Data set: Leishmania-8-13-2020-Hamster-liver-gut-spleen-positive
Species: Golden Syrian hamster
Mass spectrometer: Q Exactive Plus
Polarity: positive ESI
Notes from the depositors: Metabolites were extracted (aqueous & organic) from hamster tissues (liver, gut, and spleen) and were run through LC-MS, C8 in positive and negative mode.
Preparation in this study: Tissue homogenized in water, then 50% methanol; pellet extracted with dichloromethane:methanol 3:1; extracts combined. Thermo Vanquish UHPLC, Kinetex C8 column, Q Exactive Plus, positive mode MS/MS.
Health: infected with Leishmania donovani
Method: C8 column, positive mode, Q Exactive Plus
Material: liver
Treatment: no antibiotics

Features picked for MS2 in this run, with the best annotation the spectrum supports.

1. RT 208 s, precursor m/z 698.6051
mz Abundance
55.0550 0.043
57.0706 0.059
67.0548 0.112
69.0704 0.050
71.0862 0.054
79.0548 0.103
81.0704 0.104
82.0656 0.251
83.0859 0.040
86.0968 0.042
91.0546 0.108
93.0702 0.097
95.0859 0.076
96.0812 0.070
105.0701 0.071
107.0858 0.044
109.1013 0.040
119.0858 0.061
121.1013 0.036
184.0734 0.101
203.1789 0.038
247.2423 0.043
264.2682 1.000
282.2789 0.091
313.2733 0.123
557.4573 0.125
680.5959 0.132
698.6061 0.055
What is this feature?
Best formula C45H79NO4 as [M+H]+; not identified further.
Peak assignments: 698.6061: precursor | 680.5959: C45H78NO3+ (H2O lost) | 557.4573: C36H61O4+ | 313.2733: C19H37O3+ | 282.2789: C18H36NO+ | 264.2682: C18H34N+ | 247.2423: C18H31+ | 184.0734: C9H12O4+• | 119.0858: C9H11+ | 107.0858: C8H11+ | 105.0701: C8H9+ | 96.0812: C6H10N+ | 95.0859: C7H11+ | 93.0702: C7H9+ | 91.0546: C7H7+ | 86.0968: C5H12N+ | 83.0859: C6H11+ | 82.0656: C5H8N+ | 81.0704: C6H9+ | 79.0548: C6H7+ | 71.0862: C5H11+ | 69.0704: C5H9+ | 67.0548: C5H7+ | 57.0706: C4H9+ | 55.0550: C4H7+

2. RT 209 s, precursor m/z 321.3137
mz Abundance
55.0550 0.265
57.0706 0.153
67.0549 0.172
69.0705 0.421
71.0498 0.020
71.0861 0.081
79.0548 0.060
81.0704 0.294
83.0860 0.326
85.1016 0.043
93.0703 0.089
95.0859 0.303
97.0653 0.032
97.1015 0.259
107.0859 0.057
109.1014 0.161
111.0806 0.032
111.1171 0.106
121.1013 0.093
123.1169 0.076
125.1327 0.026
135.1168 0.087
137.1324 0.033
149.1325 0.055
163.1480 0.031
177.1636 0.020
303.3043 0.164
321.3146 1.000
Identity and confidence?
Composition C22H41O+; not identified further. Class: Fatty Acyls. Confidence 1.00.
Peak assignments: 321.3146: precursor | 303.3043: C22H39+ (H2O lost) | 177.1636: C13H21+ | 163.1480: C12H19+ | 149.1325: C11H17+ | 137.1324: C10H17+ | 135.1168: C10H15+ | 125.1327: C9H17+ | 123.1169: C9H15+ | 121.1013: C9H13+ | 111.1171: C8H15+ | 111.0806: C7H11O+ | 109.1014: C8H13+ | 107.0859: C8H11+ | 97.1015: C7H13+ | 97.0653: C6H9O+ | 95.0859: C7H11+ | 93.0703: C7H9+ | 85.1016: C6H13+ | 83.0860: C6H11+ | 81.0704: C6H9+ | 79.0548: C6H7+ | 71.0861: C5H11+ | 71.0498: C4H7O+ | 69.0705: C5H9+ | 67.0549: C5H7+ | 57.0706: C4H9+ | 55.0550: C4H7+

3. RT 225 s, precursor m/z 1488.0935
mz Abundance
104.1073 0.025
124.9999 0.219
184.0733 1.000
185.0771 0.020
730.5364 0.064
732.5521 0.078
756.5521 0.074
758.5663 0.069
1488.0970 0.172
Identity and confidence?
Ion formula probably C82H157N2O16P2+.
Peak assignments: 1488.0970: precursor | 184.0733: C5H15NO4P+ | 124.9999: C2H6O4P+

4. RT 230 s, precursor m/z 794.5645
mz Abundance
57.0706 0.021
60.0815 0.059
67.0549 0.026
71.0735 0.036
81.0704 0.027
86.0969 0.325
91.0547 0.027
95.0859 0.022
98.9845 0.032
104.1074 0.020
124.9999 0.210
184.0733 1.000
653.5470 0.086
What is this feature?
Composition C43H82NNaO8P+; not identified further. Class: Glycerophospholipids. This ion alone may not settle the call. Confidence 0.97.
Peak assignments: 653.5470: C41H74NaO4+ | 86.0969: C5H12N+ | 60.0815: C3H10N+

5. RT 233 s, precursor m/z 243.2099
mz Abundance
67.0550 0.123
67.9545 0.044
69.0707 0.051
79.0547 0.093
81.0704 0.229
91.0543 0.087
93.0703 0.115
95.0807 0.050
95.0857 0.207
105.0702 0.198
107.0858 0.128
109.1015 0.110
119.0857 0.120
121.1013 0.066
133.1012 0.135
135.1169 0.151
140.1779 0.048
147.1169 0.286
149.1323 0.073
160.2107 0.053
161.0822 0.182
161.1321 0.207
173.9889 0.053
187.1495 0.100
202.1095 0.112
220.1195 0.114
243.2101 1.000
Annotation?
Composition C18H27+; not identified further. Confidence 1.00.
Peak assignments: 243.2101: precursor | 187.1495: C14H19+ (C4H8 lost) | 161.1321: C12H17+ (C6H10 lost) | 149.1323: C11H17+ (C7H10 lost) | 147.1169: C11H15+ (C7H12 lost) | 135.1169: C10H15+ | 133.1012: C10H13+ | 121.1013: C9H13+ | 119.0857: C9H11+ | 109.1015: C8H13+ | 107.0858: C8H11+ | 105.0702: C8H9+ | 95.0857: C7H11+ | 93.0703: C7H9+ | 91.0543: C7H7+ | 81.0704: C6H9+ | 79.0547: C6H7+ | 69.0707: C5H9+ | 67.0550: C5H7+

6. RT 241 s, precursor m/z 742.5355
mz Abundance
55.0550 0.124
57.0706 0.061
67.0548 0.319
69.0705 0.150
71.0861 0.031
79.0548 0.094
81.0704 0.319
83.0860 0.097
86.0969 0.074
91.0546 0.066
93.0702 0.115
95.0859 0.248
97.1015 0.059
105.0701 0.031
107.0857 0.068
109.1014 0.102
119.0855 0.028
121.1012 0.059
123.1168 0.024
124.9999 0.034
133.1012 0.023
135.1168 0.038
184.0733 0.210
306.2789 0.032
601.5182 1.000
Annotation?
Composition C39H78NNaO8P+; not identified further. This ion alone may not settle the call. Confidence 0.96.
Peak assignments: 601.5182: C37H70NaO4+ | 121.1012: C9H13+ | 109.1014: C8H13+ | 107.0857: C8H11+ | 97.1015: C7H13+ | 95.0859: C7H11+ | 93.0702: C7H9+ | 91.0546: C7H7+ | 86.0969: C5H12N+ | 83.0860: C6H11+ | 81.0704: C6H9+ | 79.0548: C6H7+ | 69.0705: C5H9+ | 67.0548: C5H7+ | 57.0706: C4H9+ | 55.0550: C4H7+

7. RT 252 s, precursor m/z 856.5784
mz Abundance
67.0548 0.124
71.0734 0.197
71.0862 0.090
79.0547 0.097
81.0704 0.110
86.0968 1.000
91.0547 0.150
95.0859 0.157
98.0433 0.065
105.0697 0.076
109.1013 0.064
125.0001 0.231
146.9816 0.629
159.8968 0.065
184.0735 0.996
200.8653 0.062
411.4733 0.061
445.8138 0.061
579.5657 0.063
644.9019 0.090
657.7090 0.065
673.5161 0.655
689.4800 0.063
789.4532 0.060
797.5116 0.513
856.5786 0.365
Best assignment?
Composition C48H84NNaO8P+; not identified further. Confidence 0.92.
Peak assignments: 856.5786: precursor | 797.5116: C45H75NaO8P+ (C3H9N lost) | 146.9816: C2H5NaO4P+ | 109.1013: C8H13+ | 105.0697: C8H9+ | 95.0859: C7H11+ | 91.0547: C7H7+ | 86.0968: C5H12N+ | 81.0704: C6H9+ | 79.0547: C6H7+ | 71.0862: C5H11+ | 67.0548: C5H7+

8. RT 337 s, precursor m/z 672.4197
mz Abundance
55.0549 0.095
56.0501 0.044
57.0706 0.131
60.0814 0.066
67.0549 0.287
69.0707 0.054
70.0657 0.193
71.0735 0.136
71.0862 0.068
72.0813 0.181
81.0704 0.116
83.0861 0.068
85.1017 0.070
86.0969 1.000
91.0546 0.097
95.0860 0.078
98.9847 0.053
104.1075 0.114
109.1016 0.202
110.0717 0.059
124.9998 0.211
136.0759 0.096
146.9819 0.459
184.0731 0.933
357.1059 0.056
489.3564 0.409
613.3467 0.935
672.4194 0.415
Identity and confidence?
Composition C33H64NNaO9P+; not identified further. Confidence 0.99.
Peak assignments: 672.4194: precursor | 613.3467: C30H55NaO9P+ (C3H9N lost) | 146.9819: C2H5NaO4P+ | 136.0759: C8H10NO+ | 109.1016: C8H13+ | 104.1075: C5H14NO+ | 95.0860: C7H11+ | 91.0546: C7H7+ | 86.0969: C5H12N+ | 85.1017: C6H13+ | 83.0861: C6H11+ | 81.0704: C6H9+ | 72.0813: C4H10N+ | 71.0862: C5H11+ | 70.0657: C4H8N+ | 69.0707: C5H9+ | 67.0549: C5H7+ | 60.0814: C3H10N+ | 57.0706: C4H9+ | 56.0501: C3H6N+ | 55.0549: C4H7+
